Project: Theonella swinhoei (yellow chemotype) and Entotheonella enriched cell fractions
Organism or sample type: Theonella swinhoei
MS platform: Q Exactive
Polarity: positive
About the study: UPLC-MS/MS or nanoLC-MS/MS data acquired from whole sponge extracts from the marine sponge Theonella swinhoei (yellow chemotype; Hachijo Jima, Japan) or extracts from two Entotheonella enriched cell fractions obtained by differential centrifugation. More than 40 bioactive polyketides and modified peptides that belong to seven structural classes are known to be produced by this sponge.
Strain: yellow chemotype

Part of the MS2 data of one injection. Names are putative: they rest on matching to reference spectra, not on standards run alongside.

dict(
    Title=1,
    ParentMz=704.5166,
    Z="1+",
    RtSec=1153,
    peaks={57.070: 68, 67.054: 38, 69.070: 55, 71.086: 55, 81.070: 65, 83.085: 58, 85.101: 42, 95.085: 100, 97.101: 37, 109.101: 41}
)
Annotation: Peaks explained: 95.085 C7H11+, 57.070 C4H9+. The ion is C38H75NO8P+.

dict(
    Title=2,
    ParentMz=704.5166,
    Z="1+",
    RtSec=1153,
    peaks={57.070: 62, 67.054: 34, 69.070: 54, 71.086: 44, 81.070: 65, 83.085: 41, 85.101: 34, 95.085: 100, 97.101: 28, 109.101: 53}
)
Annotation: Main product ions: 95.085 C7H11+, 81.070 C6H9+, 57.070 C4H9+. Ion C38H75NO8P+, likely [M+H]+ of C38H74NO8P; structure open.

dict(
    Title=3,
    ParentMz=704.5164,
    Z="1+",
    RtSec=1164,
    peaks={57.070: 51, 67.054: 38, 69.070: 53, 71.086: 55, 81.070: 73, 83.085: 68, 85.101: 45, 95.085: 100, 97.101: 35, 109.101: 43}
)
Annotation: Peaks explained: 95.085 C7H11+, 83.085 C6H11+, 81.070 C6H9+. The ion is C38H75NO8P+. Likely class: Glycerophospholipids.

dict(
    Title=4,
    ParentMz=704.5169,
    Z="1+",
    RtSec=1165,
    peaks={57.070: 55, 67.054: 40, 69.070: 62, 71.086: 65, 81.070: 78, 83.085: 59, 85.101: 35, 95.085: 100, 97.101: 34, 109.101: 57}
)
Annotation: Fragments: 95.085 C7H11+, 81.070 C6H9+, 71.086 C5H11+. The ion is C38H75NO8P+.

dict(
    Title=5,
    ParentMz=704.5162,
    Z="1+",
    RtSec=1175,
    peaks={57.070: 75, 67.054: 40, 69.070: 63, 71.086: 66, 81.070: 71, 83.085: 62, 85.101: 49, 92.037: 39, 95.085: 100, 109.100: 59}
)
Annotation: Main product ions: 95.085 C7H11+, 81.070 C6H9+, 57.070 C4H9+. The ion is C38H75NO8P+.

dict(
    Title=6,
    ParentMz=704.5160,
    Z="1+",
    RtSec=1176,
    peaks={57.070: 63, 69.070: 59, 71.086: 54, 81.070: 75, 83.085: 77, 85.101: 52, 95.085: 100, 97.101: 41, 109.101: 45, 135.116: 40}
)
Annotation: Assigned ions: 95.085 C7H11+, 83.085 C6H11+, 81.070 C6H9+. The ion is C38H75NO8P+.

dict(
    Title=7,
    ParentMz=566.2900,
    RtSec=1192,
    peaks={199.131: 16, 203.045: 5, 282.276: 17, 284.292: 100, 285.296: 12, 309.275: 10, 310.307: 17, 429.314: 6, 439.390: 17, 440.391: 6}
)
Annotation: No confident match or formula.

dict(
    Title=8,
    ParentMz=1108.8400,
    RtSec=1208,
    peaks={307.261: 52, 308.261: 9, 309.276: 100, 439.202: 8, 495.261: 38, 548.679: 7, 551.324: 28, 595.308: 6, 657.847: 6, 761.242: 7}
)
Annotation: No confident match or formula.

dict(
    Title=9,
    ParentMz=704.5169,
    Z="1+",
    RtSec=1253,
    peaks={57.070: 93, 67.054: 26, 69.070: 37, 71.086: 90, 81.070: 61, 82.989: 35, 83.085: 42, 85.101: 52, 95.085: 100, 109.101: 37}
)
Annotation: The ion is C38H75NO8P+. Likely class: Glycerophospholipids.

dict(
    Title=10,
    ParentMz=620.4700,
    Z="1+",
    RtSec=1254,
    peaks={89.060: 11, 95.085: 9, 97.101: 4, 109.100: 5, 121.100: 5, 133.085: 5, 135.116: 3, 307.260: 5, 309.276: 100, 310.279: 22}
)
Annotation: Fragment formulas: 309.276 C20H37O2+, 121.100 C9H13+, 109.100 C8H13+, 95.085 C7H11+. Ion C33H66NO9+, likely [M+NH4]+ of C33H62O9; structure open.
Chance of each structure for C33H62O9 [M+NH4]+: CCCCCCCCC=CCCCCCCCC(=O)OCCOCC(OCCO)C1CCC(OCCO)C1OCCO, p=0.11; none of these, p=0.89

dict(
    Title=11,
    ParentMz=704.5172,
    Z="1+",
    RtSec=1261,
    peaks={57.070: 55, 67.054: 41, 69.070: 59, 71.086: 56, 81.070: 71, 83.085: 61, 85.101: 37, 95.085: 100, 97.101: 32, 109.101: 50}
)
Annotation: Main product ions: 95.085 C7H11+, 83.085 C6H11+, 81.070 C6H9+, 69.070 C5H9+. Ion C38H75NO8P+, likely [M+H]+ of C38H74NO8P; structure open.

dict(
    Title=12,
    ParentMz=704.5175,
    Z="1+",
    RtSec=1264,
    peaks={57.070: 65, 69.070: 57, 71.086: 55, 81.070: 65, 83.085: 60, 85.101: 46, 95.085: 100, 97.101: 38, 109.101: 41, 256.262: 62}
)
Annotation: Assigned ions: 95.085 C7H11+, 81.070 C6H9+, 57.070 C4H9+. Ion C38H75NO8P+, likely [M+H]+ of C38H74NO8P; structure open. Likely class: Glycerophospholipids.

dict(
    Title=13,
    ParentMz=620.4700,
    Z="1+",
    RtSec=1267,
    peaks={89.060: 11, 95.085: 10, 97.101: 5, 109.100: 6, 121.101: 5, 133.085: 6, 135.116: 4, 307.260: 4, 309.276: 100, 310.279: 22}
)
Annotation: Fragments: 309.276 C20H37O2+, 109.100 C8H13+, 97.101 C7H13+, 95.085 C7H11+. Ion C33H66NO9+, likely [M+NH4]+ of C33H62O9; structure open.
Chance of each structure for C33H62O9 [M+NH4]+: CCCCCCCCC=CCCCCCCCC(=O)OCCOCC(OCCO)C1CCC(OCCO)C1OCCO, p=0.11; none of these, p=0.89

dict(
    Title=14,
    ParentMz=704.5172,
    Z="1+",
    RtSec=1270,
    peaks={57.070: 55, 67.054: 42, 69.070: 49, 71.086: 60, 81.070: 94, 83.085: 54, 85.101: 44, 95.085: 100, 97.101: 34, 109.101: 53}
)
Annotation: The ion is C38H75NO8P+. Likely class: Glycerophospholipids.

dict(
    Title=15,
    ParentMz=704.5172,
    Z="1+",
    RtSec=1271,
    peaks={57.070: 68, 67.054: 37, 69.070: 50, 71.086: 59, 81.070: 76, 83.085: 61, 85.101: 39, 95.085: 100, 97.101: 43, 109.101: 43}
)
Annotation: Fragments: 95.085 C7H11+, 83.085 C6H11+, 81.070 C6H9+, 71.086 C5H11+, 69.070 C5H9+, 57.070 C4H9+. Ion C38H75NO8P+, likely [M+H]+ of C38H74NO8P; structure open.

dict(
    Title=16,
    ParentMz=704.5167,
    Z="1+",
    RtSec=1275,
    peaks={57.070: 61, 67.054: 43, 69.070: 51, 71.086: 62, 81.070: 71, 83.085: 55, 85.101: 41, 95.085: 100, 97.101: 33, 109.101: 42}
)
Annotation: Fragments: 95.085 C7H11+, 81.070 C6H9+, 71.086 C5H11+. Ion C38H75NO8P+, likely [M+H]+ of C38H74NO8P; structure open.

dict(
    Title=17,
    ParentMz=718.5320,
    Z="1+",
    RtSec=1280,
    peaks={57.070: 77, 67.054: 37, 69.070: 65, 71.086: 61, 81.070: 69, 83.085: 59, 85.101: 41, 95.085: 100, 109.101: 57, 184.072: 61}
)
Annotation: Fragments: 184.072 C5H15NO4P+, 95.085 C7H11+, 81.070 C6H9+, 71.086 C5H11+, 69.070 C5H9+, 57.070 C4H9+. phosphatidylcholine; PC 31:1; C39H76NO8P; [M+H]+.

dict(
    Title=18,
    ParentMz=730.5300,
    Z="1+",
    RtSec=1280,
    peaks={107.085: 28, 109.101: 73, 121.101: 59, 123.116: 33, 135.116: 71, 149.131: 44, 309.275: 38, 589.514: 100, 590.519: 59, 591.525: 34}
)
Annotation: Assigned ions: 589.514 C38H69O4+, 135.116 C10H15+, 121.101 C9H13+, 109.101 C8H13+. Level 3: PE 35:2 | C40H76NO8P | [M+H]+.

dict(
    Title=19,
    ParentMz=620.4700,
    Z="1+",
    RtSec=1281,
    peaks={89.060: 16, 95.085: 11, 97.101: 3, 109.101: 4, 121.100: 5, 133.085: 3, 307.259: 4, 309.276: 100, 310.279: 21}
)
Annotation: Assigned ions: 309.276 C20H37O2+, 95.085 C7H11+. Ion C33H66NO9+, likely [M+NH4]+ of C33H62O9; structure open.
Chance of each structure for C33H62O9 [M+NH4]+: CCCCCCCCC=CCCCCCCCC(=O)OCCOCC(OCCO)C1CCC(OCCO)C1OCCO, p=0.11; none of these, p=0.89

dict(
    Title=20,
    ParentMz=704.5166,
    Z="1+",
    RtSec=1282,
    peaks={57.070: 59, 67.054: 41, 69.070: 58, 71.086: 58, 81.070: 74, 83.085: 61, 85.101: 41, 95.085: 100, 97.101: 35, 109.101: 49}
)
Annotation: Main product ions: 95.085 C7H11+, 83.085 C6H11+, 81.070 C6H9+. Ion C38H75NO8P+, likely [M+H]+ of C38H74NO8P; structure open.

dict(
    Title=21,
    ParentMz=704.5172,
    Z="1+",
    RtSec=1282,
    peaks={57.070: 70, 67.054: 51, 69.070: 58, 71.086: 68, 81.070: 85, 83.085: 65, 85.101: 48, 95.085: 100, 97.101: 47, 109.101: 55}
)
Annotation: Fragments: 95.085 C7H11+, 83.085 C6H11+, 81.070 C6H9+, 71.086 C5H11+, 69.070 C5H9+, 57.070 C4H9+. Ion C38H75NO8P+, likely [M+H]+ of C38H74NO8P; structure open.

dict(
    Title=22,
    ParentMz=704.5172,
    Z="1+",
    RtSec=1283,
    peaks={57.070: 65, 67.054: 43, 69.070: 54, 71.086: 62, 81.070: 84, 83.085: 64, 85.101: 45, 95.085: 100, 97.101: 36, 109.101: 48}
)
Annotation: Main product ions: 95.085 C7H11+, 81.070 C6H9+, 57.070 C4H9+. The ion is C38H75NO8P+.

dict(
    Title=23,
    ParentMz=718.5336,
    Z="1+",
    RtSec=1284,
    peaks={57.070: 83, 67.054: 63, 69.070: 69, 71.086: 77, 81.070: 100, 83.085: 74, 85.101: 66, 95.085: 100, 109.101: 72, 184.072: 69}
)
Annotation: Peaks explained: 95.085 C7H11+, 81.070 C6H9+, 57.070 C4H9+. The ion is C39H77NO8P+.

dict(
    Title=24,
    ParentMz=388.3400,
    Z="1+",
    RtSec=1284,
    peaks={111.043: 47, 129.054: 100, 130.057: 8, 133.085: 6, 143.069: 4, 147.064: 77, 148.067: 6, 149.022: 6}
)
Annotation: Fragment formulas: 147.064 C6H11O4+, 143.069 C7H11O3+, 129.054 C6H9O3+, 111.043 C6H7O2+. Di(2-ethylhexyl) adipate, CCCCC(CC)COC(=O)CCCCC(=O)OCC(CC)CCCC or a close isomer (C22H42O4, [M+NH4]+). Likely class: Fatty Acyls.
Chance of each structure for C22H42O4 [M+NH4]+: Di(2-ethylhexyl) adipate, CCCCC(CC)COC(=O)CCCCC(=O)OCC(CC)CCCC, p=0.45; none of these, p=0.55

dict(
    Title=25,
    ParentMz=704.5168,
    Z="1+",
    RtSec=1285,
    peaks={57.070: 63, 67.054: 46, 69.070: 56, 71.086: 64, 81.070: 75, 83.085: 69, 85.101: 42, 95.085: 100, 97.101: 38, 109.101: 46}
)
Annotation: The ion is C38H75NO8P+.

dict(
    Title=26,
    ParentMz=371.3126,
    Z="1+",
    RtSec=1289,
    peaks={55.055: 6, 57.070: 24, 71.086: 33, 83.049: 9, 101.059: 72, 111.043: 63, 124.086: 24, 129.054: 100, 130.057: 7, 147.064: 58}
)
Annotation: Peaks explained: 147.064 C6H11O4+, 129.054 C6H9O3+, 111.043 C6H7O2+, 101.059 C5H9O2+, 71.086 C5H11+, 57.070 C4H9+. Neutral formula C22H42O4 ([M+H]+); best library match Di(2-ethylhexyl) adipate, SMILES CCCCC(CC)COC(=O)CCCCC(=O)OCC(CC)CCCC. A positional isomer or stereoisomer could give the same spectrum.

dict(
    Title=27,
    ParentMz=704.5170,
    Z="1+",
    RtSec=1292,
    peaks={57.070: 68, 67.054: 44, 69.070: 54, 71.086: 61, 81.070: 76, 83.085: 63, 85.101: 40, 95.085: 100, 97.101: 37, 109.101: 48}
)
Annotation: Fragments: 95.085 C7H11+, 83.085 C6H11+, 81.070 C6H9+, 71.086 C5H11+, 69.070 C5H9+, 57.070 C4H9+. Ion C38H75NO8P+, likely [M+H]+ of C38H74NO8P; structure open.

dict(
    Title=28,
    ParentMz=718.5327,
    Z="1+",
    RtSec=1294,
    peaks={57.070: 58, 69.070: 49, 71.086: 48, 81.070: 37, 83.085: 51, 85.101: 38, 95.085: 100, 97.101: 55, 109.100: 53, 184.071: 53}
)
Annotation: Fragments: 95.085 C7H11+, 57.070 C4H9+. [M+H]+ of PC 31:1, C39H76NO8P (rule-based lipid annotation). Sum composition; the individual chains are not resolved.

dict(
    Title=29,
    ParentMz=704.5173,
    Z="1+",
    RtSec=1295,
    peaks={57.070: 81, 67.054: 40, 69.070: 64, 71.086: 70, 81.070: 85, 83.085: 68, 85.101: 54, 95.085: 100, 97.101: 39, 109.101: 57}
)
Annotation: Fragments: 95.085 C7H11+, 81.070 C6H9+, 71.086 C5H11+, 57.070 C4H9+. The ion is C38H75NO8P+.

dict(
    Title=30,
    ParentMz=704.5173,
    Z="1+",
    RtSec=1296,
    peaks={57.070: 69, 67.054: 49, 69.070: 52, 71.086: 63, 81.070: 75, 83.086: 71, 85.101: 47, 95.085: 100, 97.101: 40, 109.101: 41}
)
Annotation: Fragment formulas: 95.085 C7H11+, 83.086 C6H11+, 81.070 C6H9+, 71.086 C5H11+, 69.070 C5H9+, 57.070 C4H9+. Ion C38H75NO8P+, likely [M+H]+ of C38H74NO8P; structure open.

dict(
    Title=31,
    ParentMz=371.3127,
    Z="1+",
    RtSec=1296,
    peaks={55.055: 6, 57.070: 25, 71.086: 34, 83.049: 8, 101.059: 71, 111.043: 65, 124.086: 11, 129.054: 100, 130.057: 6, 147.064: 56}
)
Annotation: Fragment formulas: 147.064 C6H11O4+, 129.054 C6H9O3+, 111.043 C6H7O2+, 101.059 C5H9O2+, 71.086 C5H11+, 57.070 C4H9+. Putatively Di(2-ethylhexyl) adipate (C22H42O4, [M+H]+): CCCCC(CC)COC(=O)CCCCC(=O)OCC(CC)CCCC No standard was run, so an isomer is possible.

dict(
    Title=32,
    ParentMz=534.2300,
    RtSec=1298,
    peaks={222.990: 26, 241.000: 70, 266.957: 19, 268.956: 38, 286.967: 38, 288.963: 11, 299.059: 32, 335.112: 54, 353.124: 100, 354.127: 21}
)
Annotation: Unassigned.

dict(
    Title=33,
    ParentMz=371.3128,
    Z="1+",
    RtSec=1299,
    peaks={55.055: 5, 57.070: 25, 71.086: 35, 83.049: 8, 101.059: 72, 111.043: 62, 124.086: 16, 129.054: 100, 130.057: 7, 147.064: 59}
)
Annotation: Assigned ions: 147.064 C6H11O4+, 129.054 C6H9O3+, 111.043 C6H7O2+, 101.059 C5H9O2+, 71.086 C5H11+, 57.070 C4H9+. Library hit: Di(2-ethylhexyl) adipate; C22H42O4; [M+H]+; CCCCC(CC)COC(=O)CCCCC(=O)OCC(CC)CCCC.

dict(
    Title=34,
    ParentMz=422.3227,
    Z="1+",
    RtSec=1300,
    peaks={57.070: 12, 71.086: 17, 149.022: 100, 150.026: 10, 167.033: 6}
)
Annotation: Main product ions: 149.022 C8H5O3+, 71.086 C5H11+. Ion C25H44NO4+, likely [M+NH4]+ of C25H40O4; structure open.

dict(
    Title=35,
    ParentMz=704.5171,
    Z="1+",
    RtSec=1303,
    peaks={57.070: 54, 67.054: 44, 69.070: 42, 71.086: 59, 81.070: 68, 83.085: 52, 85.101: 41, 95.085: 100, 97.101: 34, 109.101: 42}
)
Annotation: Fragments: 95.085 C7H11+, 81.070 C6H9+, 71.086 C5H11+, 57.070 C4H9+. The ion is C38H75NO8P+.

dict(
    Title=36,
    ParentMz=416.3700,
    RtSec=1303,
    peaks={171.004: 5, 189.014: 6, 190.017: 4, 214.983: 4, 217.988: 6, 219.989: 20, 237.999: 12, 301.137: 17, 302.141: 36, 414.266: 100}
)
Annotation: Unassigned.

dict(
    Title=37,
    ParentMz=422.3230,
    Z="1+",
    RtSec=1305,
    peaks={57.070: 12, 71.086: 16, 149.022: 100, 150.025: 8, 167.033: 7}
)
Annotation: Assigned ions: 149.022 C8H5O3+, 71.086 C5H11+, 57.070 C4H9+. Ion C25H44NO4+, likely [M+NH4]+ of C25H40O4; structure open.

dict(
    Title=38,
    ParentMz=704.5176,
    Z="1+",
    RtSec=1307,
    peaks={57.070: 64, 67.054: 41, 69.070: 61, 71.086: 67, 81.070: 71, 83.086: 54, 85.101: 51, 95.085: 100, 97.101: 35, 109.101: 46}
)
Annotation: Fragment formulas: 95.085 C7H11+, 83.086 C6H11+, 81.070 C6H9+, 71.086 C5H11+, 69.070 C5H9+, 57.070 C4H9+. The ion is C38H75NO8P+. Likely class: Glycerophospholipids.
